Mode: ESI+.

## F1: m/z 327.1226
very strong at m/z 309.112 [C19H17O4+ (loss of H2O)] 291.101 [C19H15O3+ (loss of 2 H2O)] 211.076 [C14H11O2+] 199.075 [C13H11O2+].
strong at m/z 281.117 [C18H17O3+ (loss of CH2O2)] 249.091 [C17H13O2+ (loss of C2H6O3)] 247.075 [C17H11O2+ (loss of C2H8O3)] 81.034 [C5H5O+].
medium at m/z 273.091 [C19H13O2+ (loss of 3 H2O)] 263.106 [C18H15O2+ (loss of CH2O2 + H2O)] 245.096 [C18H13O+ (loss of CH6O4)] 241.086 [C15H13O3+ (loss of C4H6O2)] 237.091 [C16H13O2+ (loss of C3H6O3)] 235.076 [C16H11O2+ (loss of C3H8O3)] 225.055 [C14H9O3+] 223.076 [C15H11O2+] 99.044 [C5H7O2+] 83.049 [C5H7O+].
Annotation: Composition C19H19O5+; not identified further. Confidence 1.00. Elutes at 3.1 min.

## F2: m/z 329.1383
very strong at m/z 329.138 [C19H21O5+ (precursor)] 311.127 [C19H19O4+ (loss of H2O)] 283.132 [C18H19O3+ (loss of CH2O2)] 283.096 [C17H15O4+ (loss of C2H6O)].
strong at m/z 293.210 270.089 [C16H14O4+•] 151.039 [C8H7O3+].
medium at m/z 301.143 [C18H21O4+ (loss of CO)] 284.101 251.107 [C17H15O2+ (loss of C2H6O3)] 223.112 [C16H15O+] 211.133 157.123 139.112 [C9H15O+] 107.086 [C8H11+] 95.086 [C7H11+] 81.070 [C6H9+] 71.086 [C5H11+].
Annotation: Composition C19H21O5+; not identified further. Confidence 1.00. Elutes at 4.1 min.

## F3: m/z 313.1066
very strong at m/z 253.086 [C16H13O3+ (loss of C2H4O2)].
strong at m/z 225.091 [C15H13O2+ (loss of C3H4O3)].
medium at m/z 313.107 [C18H17O5+ (precursor)] 295.096 [C18H15O4+ (loss of H2O)] 254.089 197.060 [C13H9O2+].
weak at m/z 267.101 [C17H15O3+ (loss of CH2O2)] 239.107 227.071 226.095 212.079 211.075 210.068 207.081 197.096.
Annotation: Composition C18H17O5+; not identified further. Confidence 1.00. Elutes at 3.2 min.

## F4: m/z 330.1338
very strong at m/z 253.086 [C16H13O3+ (loss of C2H7NO2)].
strong at m/z 313.107 [C18H17O5+ (loss of NH3)] 225.091 [C15H13O2+].
medium at m/z 295.190 295.096 [C18H15O4+ (loss of H2O + NH3)] 267.101 [C17H15O3+ (loss of CH5NO2)] 254.089 197.060 [C13H9O2+] 189.127 [C13H17O+] 169.086 [C9H13O3+] 155.107 [C9H15O2+] 127.112 [C8H15O+] 123.081.
weak at m/z 315.086 211.170 209.118 141.091 125.096 [C8H13O+].
Annotation: Likely formula C18H16O5 ([M+NH4]+, ion C18H20NO5+). Confidence 0.91. Elutes at 3.2 min.
Chance of each structure for C18H16O5 [M+NH4]+: Combretastatin D-1, O=C1CCc2ccc(O)c(c2)Oc2ccc(cc2)C2OC2CO1 0.07 | O=C1CCc2ccc(O)c(c2)Oc2cccc(c2)C2OC2CO1 0.06 | Oc1ccc2cc1-c1c(O)cccc1C1OC1COCC1OC21 0.03 | none of these 0.84

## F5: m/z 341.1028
very strong at m/z 323.091 [C19H15O5+ (loss of H2O)] 295.096 [C18H15O4+ (loss of CH2O2)] 277.086 [C18H13O3+ (loss of CH2O2 + H2O)] 199.075 [C13H11O2+].
strong at m/z 341.102 [C19H17O6+ (precursor)] 305.081 [C19H13O4+ (loss of 2 H2O)] 249.091 [C17H13O2+ (loss of C2H4O4)] 225.055 [C14H9O3+] 95.013 [C5H3O2+].
medium at m/z 293.080 [C18H13O4+ (loss of CH4O2)] 281.081 [C17H13O4+ (loss of C2H4O2)] 263.070 [C17H11O3+ (loss of C2H6O3)] 259.075 [C18H11O2+ (loss of CH6O4)] 253.086 [C16H13O3+ (loss of C3H4O3)] 235.076 [C16H11O2+] 125.023 [C6H5O3+] 115.039 [C5H7O3+] 99.044 [C5H7O2+].
Annotation: Likely formula C19H16O6 ([M+H]+, ion C19H17O6+). Confidence 0.93. Elutes at 3.3 min.

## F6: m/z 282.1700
very strong at m/z 207.102 [C12H15O3+ (loss of C3H9NO)] 103.075 [C5H11O2+].
strong at m/z 265.143 [C15H21O4+ (loss of NH3)] 247.133 [C15H19O3+ (loss of H2O + NH3)] 99.044 [C5H7O2+] 59.050 [C3H7O+].
medium at m/z 205.122 [C13H17O2+ (loss of C2H7NO2)] 189.091 [C12H13O2+ (loss of C3H11NO2)] 161.097 [C11H13O+] 147.081 [C10H11O+] 131.107 [C7H15O2+] 119.086 [C9H11+] 111.080 [C7H11O+] 107.086 [C8H11+] 107.049 [C7H7O+] 95.086 [C7H11+] 93.070 [C7H9+] 73.065 [C4H9O+].
Annotation: Likely formula C15H20O4 ([M+NH4]+, ion C15H24NO4+). Confidence 0.99. Elutes at 3.9 min.

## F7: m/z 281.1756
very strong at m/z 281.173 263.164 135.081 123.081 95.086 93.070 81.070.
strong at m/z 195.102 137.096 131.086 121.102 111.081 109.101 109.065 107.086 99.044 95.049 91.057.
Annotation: Not annotated. Elutes at 3.6 min.

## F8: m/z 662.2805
very strong at m/z 209.081 [C11H13O4+] 191.070 [C11H11O3+].
strong at m/z 181.086 [C10H13O3+] 181.050 [C9H9O4+] 177.055 [C10H9O3+] 167.070 [C9H11O3+] 149.060 [C9H9O2+].
medium at m/z 263.092 [C14H15O5+] 169.122 [C10H17O2+] 163.075 [C10H11O2+] 153.091 [C9H13O2+] 131.049 [C9H7O+] 125.060 [C7H9O2+] 121.065 [C8H9O+] 106.042 93.034 [C6H5O+] 89.060 [C4H9O2+].
weak at m/z 417.156 [C22H25O8+].
Annotation: Likely formula C33H40O13 ([M+NH4]+, ion C33H44NO13+). Confidence 1.00. Elutes at 3.4 min.

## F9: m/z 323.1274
very strong at m/z 281.117 [C18H17O3+ (loss of C2H2O)].
strong at m/z 176.083 [C11H12O2+•].
medium at m/z 323.128 [C20H19O4+ (precursor)] 282.120 249.091 [C17H13O2+ (loss of C3H6O2)] 193.101 [C15H13+] 175.076 [C11H11O2+] 144.057.
weak at m/z 265.086 [C17H13O3+ (loss of C3H6O)] 221.097 [C16H13O+] 178.078 161.060 [C10H9O2+] 147.081 143.049 137.060 115.054 105.070 91.054.
Annotation: Composition C20H19O4+; not identified further. Confidence 0.99. Elutes at 3.7 min.

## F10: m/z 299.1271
very strong at m/z 239.107 [C16H15O2+ (loss of C2H4O2)].
strong at m/z 211.076 [C14H11O2+ (loss of C4H8O2)].
medium at m/z 299.128 [C18H19O4+ (precursor)] 281.117 [C18H17O3+ (loss of H2O)] 263.164 253.197 253.122 [C17H17O2+ (loss of CH2O2)] 240.109 237.091 [C16H13O2+ (loss of C2H6O2)] 221.097 [C16H13O+ (loss of C2H6O3)] 213.091 [C14H13O2+ (loss of C4H6O2)] 109.101 [C8H13+] 107.085 [C8H11+] 99.044 [C5H7O2+] 95.086 [C7H11+] 93.070 [C7H9+] 81.070 [C6H9+].
weak at m/z 224.084.
Annotation: Composition C18H19O4+; not identified further. Confidence 1.00. Elutes at 4.0 min.

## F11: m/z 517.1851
very strong at m/z 307.097 [C19H15O4+] 279.101 [C18H15O3+] 265.085 [C17H13O3+] 263.106 [C18H15O2+] 193.086 [C11H13O3+] 191.070 [C11H11O3+] 167.071 [C9H11O3+] 161.060 [C10H9O2+] 159.044 [C10H7O2+] 131.049 [C9H7O+] 99.044 [C5H7O2+].
strong at m/z 363.122 [C22H19O5+] 321.112 [C20H17O4+] 192.079 [C11H12O3+•] 125.096 [C8H13O+] 107.086 [C8H11+] 105.070 [C8H9+] 71.050 [C4H7O+].
Annotation: Composition C30H29O8+; not identified further. Confidence 0.96. Elutes at 4.1 min.

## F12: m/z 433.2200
very strong at m/z 107.049 [C7H7O+].
strong at m/z 433.220 [C24H33O7+ (precursor)] 307.169 [C21H23O2+] 187.112 [C13H15O+] 173.096 [C12H13O+] 133.065 [C9H9O+] 131.049 [C9H7O+].
medium at m/z 361.180 [C24H25O3+ (loss of H8O4)] 349.181 [C23H25O3+ (loss of CH8O4)] 213.128 [C15H17O+] 203.071 [C12H11O3+] 189.128 [C13H17O+] 181.050 [C9H9O4+] 173.060 [C11H9O2+] 159.081 [C11H11O+] 147.080 [C10H11O+] 125.096 [C8H13O+] 81.034 [C5H5O+].
Annotation: Likely formula C24H32O7 ([M+H]+, ion C24H33O7+). Confidence 0.79. Elutes at 3.2 min.

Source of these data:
Organism or sample type: Homo sapiens
Instrument: Q Exactive
This injection: material: vagina; clinical group: healthy; extract: ethanol-water (9:1); method: C18 positive ESI, Q Exactive
Data set: Amerindians UrbanizationGradient
